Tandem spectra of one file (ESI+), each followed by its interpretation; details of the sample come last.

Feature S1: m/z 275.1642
71.0500  269 C4H7O+ / 79.0550  188 C6H7+ / 81.0706  340 C6H9+ / 91.0548  223 C7H7+ / 105.0703  279 C8H9+ / 107.0495  201 C7H7O+ / 121.0650  216 C8H9O+ / 137.0597  999 C8H9O2+ / 139.0390  228 C7H7O3+ / 139.1120  179 C9H15O+ / 143.0857  185 C11H11+ / 151.1117  204 C10H15O+ / 153.0548  327 C8H9O3+ / 161.0963  340 C11H13O+ / 171.0807  328 C12H11O+ / 177.0909  191 C11H13O2+ (loss of C6H10O) / 187.0755  417 C12H11O2+ (loss of C5H12O) / 187.1118  281 C13H15O+ (loss of C4H8O2) / 189.0910  811 C12H13O2+ (loss of C5H10O) / 205.1225  694 C13H17O2+ (loss of C4H6O) / 257.1538  361 C17H21O2+ (loss of H2O) / 275.1643  441 precursor
Result: Ion formula C17H23O3+; adduct and structure open. CE 27.5.

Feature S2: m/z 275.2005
55.0551  186 C4H7+ / 67.0550  279 C5H7+ / 69.0707  129 C5H9+ / 79.0549  294 C6H7+ / 81.0705  342 C6H9+ / 91.0548  446 C7H7+ / 93.0704  267 C7H9+ / 95.0860  177 C7H11+ / 105.0703  543 C8H9+ / 107.0495  88 C7H7O+ / 107.0860  193 C8H11+ / 117.0701  144 C9H9+ / 119.0858  474 C9H11+ / 121.1015  118 C9H13+ / 131.0858  189 C10H11+ / 133.1013  391 C10H13+ / 145.1012  147 C11H13+ / 147.1169  217 C11H15+ / 149.0960  105 C10H13O+ / 159.1169  108 C12H15+ / 257.1910  100 C18H25O+ (loss of H2O) / 275.2006  999 precursor
Result: Ion formula C18H27O2+; adduct and structure open. Class: Fatty Acyls. CE 27.5.

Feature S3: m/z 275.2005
55.0551  203 C4H7+ / 57.0344  169 C3H5O+ / 67.0551  362 C5H7+ / 69.0706  114 C5H9+ / 79.0549  339 C6H7+ / 81.0705  263 C6H9+ / 91.0548  630 C7H7+ / 93.0705  307 C7H9+ / 95.0861  159 C7H11+ / 105.0703  596 C8H9+ / 107.0860  178 C8H11+ / 109.1015  123 C8H13+ / 117.0703  192 C9H9+ / 119.0858  310 C9H11+ / 121.1014  145 C9H13+ / 131.0858  271 C10H11+ / 133.1014  349 C10H13+ / 145.1011  159 C11H13+ / 147.1168  200 C11H15+ / 149.0963  153 C10H13O+ / 159.1171  96 C12H15+ / 275.2006  999 precursor
Result: Ion formula C18H27O2+; adduct and structure open. Class: Fatty Acyls. CE 27.5.

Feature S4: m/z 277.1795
55.0187  111 C3H3O+ / 55.0551  73 C4H7+ / 67.0551  133 C5H7+ / 69.0707  69 C5H9+ / 79.0549  213 C6H7+ / 81.0706  497 C6H9+ / 91.0548  95 C7H7+ / 93.0704  205 C7H9+ / 95.0862  112 C7H11+ / 105.0703  78 C8H9+ / 107.0858  134 C8H11+ / 109.0652  155 C7H9O+ / 109.1015  54 C8H13+ / 111.0444  125 C6H7O2+ / 119.0860  76 C9H11+ / 121.1015  106 C9H13+ / 133.1010  58 C10H13+ / 135.1169  101 C10H15+ / 137.0597  999 C8H9O2+ / 147.1165  64 C11H15+ / 161.0965  54 C11H13O+ / 277.1797  62 precursor
Result: Ion formula C17H25O3+; adduct and structure open. CE 27.5.

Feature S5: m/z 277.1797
55.0187  118 C3H3O+ / 55.0551  72 C4H7+ / 67.0550  131 C5H7+ / 69.0707  78 C5H9+ / 79.0549  192 C6H7+ / 81.0706  465 C6H9+ / 91.0548  100 C7H7+ / 93.0705  179 C7H9+ / 95.0499  50 C6H7O+ / 95.0860  93 C7H11+ / 105.0702  95 C8H9+ / 107.0860  122 C8H11+ / 109.0651  152 C7H9O+ / 109.1014  49 C8H13+ / 111.0443  123 C6H7O2+ / 119.0858  71 C9H11+ / 121.1014  84 C9H13+ / 133.1015  51 C10H13+ / 135.1171  83 C10H15+ / 137.0598  999 C8H9O2+ / 161.0962  56 C11H13O+ / 277.1797  53 precursor
Result: Ion formula C17H25O3+; adduct and structure open. CE 27.5.

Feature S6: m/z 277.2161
55.0551  328 C4H7+ / 67.0550  887 C5H7+ / 69.0706  302 C5H9+ / 79.0549  690 C6H7+ / 81.0706  928 C6H9+ / 83.0862  172 C6H11+ / 91.0548  650 C7H7+ / 93.0704  999 C7H9+ / 95.0498  170 C6H7O+ / 95.0861  621 C7H11+ / 105.0703  435 C8H9+ / 107.0859  460 C8H11+ / 109.0651  143 C7H9O+ / 109.1015  227 C8H13+ / 119.0857  301 C9H11+ / 121.1013  240 C9H13+ / 133.1015  209 C10H13+ / 135.1170  220 C10H15+ / 147.1164  174 C11H15+ / 149.1327  179 C11H17+ / 161.1323  187 C12H17+ / 277.2162  519 precursor
Result: Ion formula C18H29O2+; adduct and structure open. CE 27.5.

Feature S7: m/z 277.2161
55.0551  389 C4H7+ / 57.0707  178 C4H9+ / 67.0551  688 C5H7+ / 69.0707  335 C5H9+ / 79.0549  698 C6H7+ / 81.0706  857 C6H9+ / 91.0548  525 C7H7+ / 93.0704  999 C7H9+ / 95.0497  315 C6H7O+ / 95.0861  556 C7H11+ / 105.0703  373 C8H9+ / 107.0860  538 C8H11+ / 109.1016  208 C8H13+ / 119.0859  293 C9H11+ / 121.1015  333 C9H13+ / 133.1014  243 C10H13+ / 135.1173  245 C10H15+ / 147.1169  186 C11H15+ / 149.1324  179 C11H17+ / 161.1327  226 C12H17+ / 235.1693  285 C15H23O2+ (loss of C3H6) / 277.2163  996 precursor
Result: Ion formula C18H29O2+; adduct and structure open. CE 27.5.

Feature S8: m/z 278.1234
55.0187  34 / 55.0550  17 / 61.0293  11 / 69.0343  24 / 70.0659  39 / 71.0500  10 / 81.0342  11 / 85.0290  63 C4H5O2+ / 97.0288  22 / 98.0605  108 C5H8NO+ / 99.0445  10 / 116.0708  999 C5H10NO2+ / 117.0740  13 / 127.0390  13 / 145.0496  16 / 158.0809  15
Result: Ion C11H20NO7+, likely [M+H]+ of C11H19NO7; structure open. Class: Organooxygen compounds. CE 27.5.

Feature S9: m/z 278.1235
55.0187  37 / 55.0550  21 / 57.0343  14 / 61.0291  13 / 69.0343  34 / 70.0660  37 / 71.0500  15 / 81.0343  17 / 85.0291  74 C4H5O2+ / 97.0289  25 / 98.0606  123 C5H8NO+ / 98.9759  36 / 116.0709  999 C5H10NO2+ / 116.9861  29 / 127.0393  17 / 128.9863  12 / 134.9965  18 / 146.9964  12 / 158.0814  17 / 158.9969  12 / 177.0072  31 / 189.0072  13
Result: Ion C11H20NO7+, likely [M+H]+ of C11H19NO7; structure open. Class: Organooxygen compounds. CE 27.5.

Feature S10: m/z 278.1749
55.0551  107 C4H7+ / 57.0343  89 C3H5O+ / 67.0550  77 C5H7+ / 87.0446  296 C4H7O2+ / 94.0657  176 C6H8N+ / 120.0811  104 C8H10N+ / 122.0967  93 C8H12N+ / 134.0965  105 C9H12N+ / 136.1118  89 C9H14N+ / 149.0236  78 C8H5O3+ / 150.0914  125 C9H12NO+ / 162.0912  237 C10H12NO+ / 180.1016  94 C10H14NO2+ (loss of C6H10O) / 188.1064  118 C12H14NO+ (loss of C4H10O2) / 190.1225  285 C12H16NO+ (loss of C4H8O2) / 206.1176  420 C12H16NO2+ (loss of C4H8O) / 208.1334  80 C12H18NO2+ (loss of C4H6O) / 218.1176  344 C13H16NO2+ (loss of C3H8O) / 222.1489  102 C13H20NO2+ (loss of C3H4O) / 236.1277  174 C13H18NO3+ (loss of C3H6) / 260.1645  347 C16H22NO2+ (loss of H2O) / 278.1751  999 precursor
Result: Ion formula C16H24NO3+; adduct and structure open. CE 27.5.

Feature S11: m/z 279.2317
55.0551  98 C4H7+ / 65.0393  35 / 67.0550  999 C5H7+ / 69.0706  82 C5H9+ / 69.9163  38 / 79.0549  151 C6H7+ / 81.0705  967 C6H9+ / 83.0862  42 C6H11+ / 91.0547  35 / 93.0704  121 C7H9+ / 95.0860  788 C7H11+ / 107.0858  96 C8H11+ / 109.1016  248 C8H13+ / 121.1012  65 C9H13+ / 123.1170  124 C9H15+ / 131.0857  45 C10H11+ / 133.1010  34 / 135.1171  56 C10H15+ / 137.1326  99 C10H17+ / 151.1479  40 C11H19+ / 173.1328  69 / 279.2316  157 precursor
Result: Ion formula C18H31O2+; adduct and structure open. Class: Fatty Acyls. CE 27.5.

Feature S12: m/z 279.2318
55.0552  84 C4H7+ / 67.0551  999 C5H7+ / 69.0708  77 C5H9+ / 79.0549  121 C6H7+ / 81.0706  907 C6H9+ / 83.0864  31 / 91.0548  32 / 93.0705  64 C7H9+ / 95.0861  654 C7H11+ / 105.0701  24 / 107.0861  46 C8H11+ / 109.1016  349 C8H13+ / 121.1014  43 C9H13+ / 123.1172  214 C9H15+ / 131.0858  27 / 133.1017  28 / 135.1167  33 / 137.1325  72 C10H17+ / 149.0235  24 / 173.1330  22 / 243.2113  21 / 279.2315  198 precursor
Result: Ion formula C18H31O2+; adduct and structure open. Class: Fatty Acyls. CE 27.5.

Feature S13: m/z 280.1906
55.0186  66 C3H3O+ / 69.0343  69 C4H5O+ / 70.0659  134 C4H8N+ / 79.0550  162 C6H7+ / 86.0607  583 C4H8NO+ / 91.0547  80 C7H7+ / 93.0704  483 C7H9+ / 98.0605  528 C5H8NO+ / 107.0860  251 C8H11+ / 121.0652  71 C8H9O+ / 131.0857  70 C10H11+ / 135.0806  116 C9H11O+ / 135.1169  408 C10H15+ / 149.0962  161 C10H13O+ / 159.1170  105 C12H15+ / 177.1275  999 C12H17O+ / 190.1228  195 C12H16NO+ (loss of C4H10O2) / 206.1543  104 C13H20NO+ (loss of C3H6O2) / 220.1701  70 C14H22NO+ (loss of C2H4O2) / 244.1699  180 C16H22NO+ (loss of 2 H2O) / 262.1803  579 C16H24NO2+ (loss of H2O) / 280.1905  101 precursor
Result: Ion formula C16H26NO3+; adduct and structure open. CE 27.5.

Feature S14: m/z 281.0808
67.0550  41 C5H7+ / 79.0549  42 C6H7+ / 81.0706  40 / 91.0547  233 C7H7+ / 95.0860  32 / 105.0339  99 C7H5O+ / 105.0701  36 / 107.0496  54 C7H7O+ / 119.0494  436 C8H7O+ / 131.0492  33 / 133.0285  147 C8H5O2+ / 133.0650  37 / 147.0440  999 C9H7O2+ / 151.0390  59 C8H7O3+ / 161.0234  578 C9H5O3+ / 179.0340  110 C9H7O4+ / 179.0856  45 C14H11+ / 187.0396  44 C11H7O3+ (loss of C6H6O) / 207.0807  46 C15H11O+ (loss of C2H2O3) / 235.0751  42 C16H11O2+ (loss of CH2O2) / 263.0703  361 C17H11O3+ (loss of H2O) / 281.0807  715 precursor
Result: Ion formula C17H13O4+; adduct and structure open. Class: Linear 1,3-diarylpropanoids. CE 27.5.

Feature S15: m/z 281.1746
55.0551  341 C4H7+ / 57.0344  329 C3H5O+ / 67.0550  899 C5H7+ / 69.0706  141 C5H9+ / 79.0549  999 C6H7+ / 81.0341  104 C5H5O+ / 81.0705  606 C6H9+ / 83.0498  304 C5H7O+ / 91.0547  675 C7H7+ / 93.0704  633 C7H9+ / 95.0497  276 C6H7O+ / 95.0860  389 C7H11+ / 105.0703  499 C8H9+ / 107.0858  169 C8H11+ / 119.0857  314 C9H11+ / 129.0700  167 C10H9+ / 133.1011  122 C10H13+ / 143.0857  120 C11H11+ / 147.1168  429 C11H15+ / 161.1323  128 C12H17+ / 171.1167  242 C13H15+ / 281.1748  204 precursor
Result: Ion formula C16H25O4+; adduct and structure open. CE 27.5.

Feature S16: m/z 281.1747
55.0551  328 C4H7+ / 57.0344  248 C3H5O+ / 67.0550  930 C5H7+ / 69.0706  228 C5H9+ / 79.0549  999 C6H7+ / 81.0342  177 C5H5O+ / 81.0705  712 C6H9+ / 83.0498  334 C5H7O+ / 91.0547  736 C7H7+ / 93.0704  699 C7H9+ / 95.0497  341 C6H7O+ / 95.0860  434 C7H11+ / 105.0703  529 C8H9+ / 107.0495  150 C7H7O+ / 107.0859  279 C8H11+ / 119.0858  344 C9H11+ / 129.0700  204 C10H9+ / 133.1013  134 C10H13+ / 147.1168  371 C11H15+ / 161.1326  141 C12H17+ / 171.1169  302 C13H15+ / 281.1747  253 precursor
Result: Ion formula C16H25O4+; adduct and structure open. CE 27.5.

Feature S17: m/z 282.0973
60.0453  112 C2H6NO+ / 70.0295  14 C3H4NO+ / 79.0551  24 / 81.0704  12 / 84.0815  11 / 87.0448  13 / 88.0399  639 C3H6NO2+ / 95.0497  11 / 102.0555  970 C4H8NO2+ / 107.0496  999 C7H7O+ / 108.0529  16 / 120.0810  26 / 130.0502  19 C5H8NO3+ / 145.0284  21 / 148.0605  545 C5H10NO4+ / 162.0549  16 C9H8NO2+ / 177.0546  39 / 191.0843  19 / 222.0752  18 / 236.0926  32 C12H14NO4+ (loss of CH2O2) / 251.1059  13 / 265.1216  17
Result: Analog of N-Phenylacetylglutamic acid (O=C(O)CCC(NC(=O)Cc1ccccc1)C(=O)O); mass difference +15.9949, +O. Ion C13H16NO6+, neutral C13H15NO6. Reads as an extra oxygen (hydroxylated or oxidized form). The scaffold is a hypothesis. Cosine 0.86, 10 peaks. CE 27.5.

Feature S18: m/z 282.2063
80.0501  23 / 81.0703  18 / 86.0603  14 / 87.0447  206 C4H7O2+ / 93.0704  35 / 95.0858  14 / 98.0604  14 / 107.0857  14 / 108.0814  22 / 110.0965  18 / 122.0964  20 / 135.1171  31 / 150.1276  34 / 152.1434  141 C10H18N+ / 166.0865  37 / 184.0974  15 / 194.1174  30 / 208.1333  47 C12H18NO2+ (loss of C4H10O) / 209.1406  17 / 238.1800  999 C14H24NO2+ (loss of C2H4O) / 239.1839  29 / 282.2063  563 precursor
Result: Best ion formula, uncertain: C16H28NO3+. CE 27.5.

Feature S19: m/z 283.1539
55.0550  154 C4H7+ / 57.0344  153 C3H5O+ / 67.0550  244 C5H7+ / 79.0549  360 C6H7+ / 81.0706  257 C6H9+ / 83.0862  98 C6H11+ / 91.0548  130 C7H7+ / 93.0704  533 C7H9+ / 95.0496  125 C6H7O+ / 95.0860  521 C7H11+ / 105.0702  106 C8H9+ / 107.0496  140 C7H7O+ / 107.0859  370 C8H11+ / 117.0703  144 C9H9+ / 119.0857  130 C9H11+ / 121.1013  167 C9H13+ / 135.1169  598 C10H15+ / 145.1012  371 C11H13+ / 163.1118  825 C11H15O+ / 181.1223  196 C11H17O2+ / 227.1278  999 C12H19O4+ (loss of C3H4O) / 283.1540  181 precursor
Result: Ion C15H23O5+, likely [M+H]+ of C15H22O5; structure open. CE 27.5.

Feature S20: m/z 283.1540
55.0551  183 C4H7+ / 57.0344  170 C3H5O+ / 67.0551  316 C5H7+ / 69.0706  124 C5H9+ / 79.0549  429 C6H7+ / 81.0706  298 C6H9+ / 91.0548  153 C7H7+ / 93.0704  597 C7H9+ / 95.0497  130 C6H7O+ / 95.0861  565 C7H11+ / 105.0703  132 C8H9+ / 107.0496  189 C7H7O+ / 107.0859  427 C8H11+ / 117.0701  152 C9H9+ / 119.0858  166 C9H11+ / 121.1014  188 C9H13+ / 135.1169  652 C10H15+ / 145.1012  386 C11H13+ / 163.1119  919 C11H15O+ / 181.1224  192 C11H17O2+ / 227.1278  999 C12H19O4+ (loss of C3H4O) / 283.1543  211 precursor
Result: Ion C15H23O5+, likely [M+H]+ of C15H22O5; structure open. CE 27.5.

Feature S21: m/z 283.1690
55.0551  34 / 67.0551  65 C5H7+ / 69.0707  40 C5H9+ / 79.0550  85 C6H7+ / 81.0705  49 C6H9+ / 91.0548  52 C7H7+ / 93.0704  73 C7H9+ / 95.0857  38 / 97.0287  34 / 105.0703  275 C8H9+ / 107.0495  999 C7H7O+ / 107.0859  45 C8H11+ / 119.0860  36 / 133.0649  937 C9H9O+ / 135.1168  44 C10H15+ / 145.1013  52 C11H13+ / 151.1118  53 C10H15O+ / 163.1121  52 C11H15O+ / 177.1277  40 C12H17O+ / 189.1272  39 / 265.1584  45 C19H21O+ (loss of H2O) / 283.1707  202 precursor
Result: Ion formula C19H23O2+; adduct and structure open. CE 27.5.

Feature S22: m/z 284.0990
110.0351  24 / 128.0458  15 / 135.0303  37 / 152.0567  999 C5H6N5O+ / 153.0407  105 C5H5N4O2+
Result: Ion C10H14N5O5+, likely [M+H]+ of C10H13N5O5; structure open. Class: Purine nucleosides. CE 27.5.
Structure candidates for C10H13N5O5 [M+H]+, most likely first: Guanosine, Nc1nc2c(ncn2C2OC(CO)C(O)C2O)c(=O)[nH]1: 43%; something else: 57%

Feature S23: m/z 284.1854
67.0548  18 / 70.0294  23 / 79.0548  29 / 81.0705  25 / 93.0704  53 C7H9+ / 95.0859  17 / 107.0862  30 / 108.0811  90 C7H10N+ / 110.0967  19 / 122.0966  90 C8H12N+ / 135.1171  42 C10H15+ / 136.1120  28 / 150.1279  115 C10H16N+ / 151.1356  71 / 178.1590  46 C12H20N+ / 194.1540  36 / 210.1120  20 / 210.1488  27 / 240.1594  999 C13H22NO3+ (loss of C2H4O) / 241.1629  18 / 242.1751  56 C13H24NO3+ (loss of C2H2O) / 284.1856  480 precursor
Result: Ion formula C15H26NO4+; adduct and structure open. CE 27.5.

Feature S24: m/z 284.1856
55.0551  17 / 67.0552  16 / 70.0295  30 / 79.0549  35 / 81.0705  31 / 93.0704  53 C7H9+ / 95.0860  30 / 107.0860  37 / 108.0811  98 C7H10N+ / 122.0966  90 C8H12N+ / 135.1168  43 C10H15+ / 136.1119  31 / 150.1277  123 C10H16N+ / 151.1357  63 / 164.1437  19 / 178.1591  48 C12H20N+ / 194.1539  33 / 210.1117  24 / 210.1490  36 / 240.1594  999 C13H22NO3+ (loss of C2H4O) / 242.1753  57 C13H24NO3+ (loss of C2H2O) / 284.1855  430 precursor
Result: Ion formula C15H26NO4+; adduct and structure open. CE 27.5.

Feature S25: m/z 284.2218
55.0551  183 C4H7+ / 57.0343  85 C3H5O+ / 59.0499  79 C3H7O+ / 67.0550  435 C5H7+ / 69.0342  88 / 69.0706  216 C5H9+ / 71.0499  109 C4H7O+ / 79.0549  293 C6H7+ / 81.0705  385 C6H9+ / 86.0606  271 / 87.0447  472 / 91.0547  136 C7H7+ / 93.0704  346 C7H9+ / 95.0860  460 C7H11+ / 104.0710  757 C4H10NO2+ / 105.0702  79 C8H9+ / 107.0859  410 C8H11+ / 109.1016  163 C8H13+ / 121.1014  163 C9H13+ / 163.1481  103 C12H19+ / 181.1588  112 C12H21O+ / 284.2219  999 precursor
Result: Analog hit: FA 12:1 amide of glycine | [M+H]+ | delta +28.0313 | +C2H4. So [M+H]+ of C16H29NO3. Reads as C2H4 more (chain two carbons longer, or two methyls). The scaffold is a hypothesis. CE 27.5.

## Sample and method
Species named by the depositors: Artocarpus heterophyllus
MS platform: Q Exactive
Dataset: Reference metabolome of Artocarpus heterophyllus, several tissues, redundant spectra removed
